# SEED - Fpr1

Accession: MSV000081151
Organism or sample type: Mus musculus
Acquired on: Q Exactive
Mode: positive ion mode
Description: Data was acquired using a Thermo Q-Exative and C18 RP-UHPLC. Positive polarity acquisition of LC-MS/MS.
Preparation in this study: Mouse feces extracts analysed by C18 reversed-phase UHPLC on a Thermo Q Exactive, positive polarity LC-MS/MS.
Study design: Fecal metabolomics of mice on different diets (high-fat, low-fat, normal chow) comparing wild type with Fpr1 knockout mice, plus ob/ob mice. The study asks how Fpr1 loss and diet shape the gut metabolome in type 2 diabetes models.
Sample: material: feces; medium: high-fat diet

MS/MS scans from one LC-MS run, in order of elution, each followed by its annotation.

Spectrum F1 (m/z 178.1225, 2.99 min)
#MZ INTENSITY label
58.0656 20.75 C3H8N+ (C8H8O lost)
88.0215 5.73
91.0542 14.06 C7H7+ (C4H9NO lost)
119.0491 47.49 C8H7O+ (C3H9N lost)
128.9505 7.55
131.9738 3.95
146.9611 4.84
153.9565 1.69
155.9747 10.08
178.1226 100.00 C11H16NO+ precursor
Composition C11H16NO+; not identified further.
Possible structures for C11H16NO [M]+ (probability): (2-formylphenyl)methyl-trimethylazanium, C[N+](C)(C)Cc1ccccc1C=O, p=0.28 | trimethyl(phenacyl)azanium, C[N+](C)(C)CC(=O)c1ccccc1, p=0.17 | (3-formylphenyl)methyl-trimethylazanium, C[N+](C)(C)Cc1cccc(C=O)c1, p=0.11 | (4-formylphenyl)methyl-trimethylazanium, C[N+](C)(C)Cc1ccc(C=O)cc1, p=0.07 | something else, p=0.37

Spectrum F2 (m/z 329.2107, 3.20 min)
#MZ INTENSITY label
69.9072 5.52
131.0868 6.45
159.1165 97.41 C12H15+ (C9H14O3 lost)
187.1113 100.00 C13H15O+ (C8H14O2 lost)
Composition C21H29O3+; not identified further.
Possible structures for C21H28O3 [M+H]+ (probability): azamial A, C=C1CC=CC2(C)CCC(C(C=O)=CC=CC(C)(C)O)C1C(=O)C2, p=0.07 | C=C(C)c1cc(CC(=O)CC2(C(=O)O)CCCCC2)c(C)cc1C, p=0.04 | CCOC(=O)C1CCCC1C(=O)Cc1c(C)cc(C2CC2)cc1C, p=0.03 | something else, p=0.86

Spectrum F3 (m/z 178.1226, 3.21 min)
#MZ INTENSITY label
58.0656 18.62 C3H8N+ (C8H8O lost)
88.0215 5.91
91.0540 10.42 C7H7+ (C4H9NO lost)
119.0492 48.51 C8H7O+ (C3H9N lost)
128.9508 5.80
131.9743 4.10
146.9613 4.10
149.9847 1.91
155.9751 9.12
178.1227 100.00 C11H16NO+ precursor
Composition C11H16NO+; not identified further.
Possible structures for C11H16NO [M]+ (probability): (2-formylphenyl)methyl-trimethylazanium, C[N+](C)(C)Cc1ccccc1C=O, p=0.28 | trimethyl(phenacyl)azanium, C[N+](C)(C)CC(=O)c1ccccc1, p=0.17 | (3-formylphenyl)methyl-trimethylazanium, C[N+](C)(C)Cc1cccc(C=O)c1, p=0.11 | (4-formylphenyl)methyl-trimethylazanium, C[N+](C)(C)Cc1ccc(C=O)cc1, p=0.07 | something else, p=0.37

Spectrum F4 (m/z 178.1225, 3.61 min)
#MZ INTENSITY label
58.0655 19.76 C3H8N+ (C8H8O lost)
88.0216 5.20
88.9683 2.23
91.0543 13.01 C7H7+ (C4H9NO lost)
119.0491 43.87 C8H7O+ (C3H9N lost)
128.9508 5.19
146.9608 2.49
155.9750 8.44
178.1226 100.00 C11H16NO+ precursor
Composition C11H16NO+; not identified further.
Possible structures for C11H16NO [M]+ (probability): (2-formylphenyl)methyl-trimethylazanium, C[N+](C)(C)Cc1ccccc1C=O, p=0.28 | trimethyl(phenacyl)azanium, C[N+](C)(C)CC(=O)c1ccccc1, p=0.17 | (3-formylphenyl)methyl-trimethylazanium, C[N+](C)(C)Cc1cccc(C=O)c1, p=0.11 | (4-formylphenyl)methyl-trimethylazanium, C[N+](C)(C)Cc1ccc(C=O)cc1, p=0.07 | something else, p=0.37

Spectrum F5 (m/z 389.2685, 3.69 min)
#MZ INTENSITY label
95.0855 40.58 C7H11+
123.0804 31.59 C8H11O+
157.1009 19.62 C12H13+
211.1481 19.43 C16H19+ (C8H18O4 lost)
267.1041 33.62
295.0990 50.68
335.2362 25.83 C24H31O+ (3 H2O lost)
353.2472 100.00 C24H33O2+ (2 H2O lost)
371.2584 96.53 C24H35O3+ (H2O lost)
389.2694 28.81 C24H37O4+ precursor
Composition C24H37O4+; not identified further. Class: Steroids and steroid derivatives.
Possible structures (probability): 9(11),(5beta)-Cholenic acid-3alpha-ol-12-one, CC(CCC(=O)O)C1CCC2C3CCC4CC(O)CCC4(C)C3=CC(=O)C12C as [M+H]+, p=0.06 | 3beta,7alpha,12alpha-Trihydroxychol-5-en-24-oic Acid, CC(CCC(=O)O)C1CCC2C3C(O)C=C4CC(O)CCC4(C)C3CC(O)C12C as [M+H-H2O]+, p=0.05 | something else, p=0.89
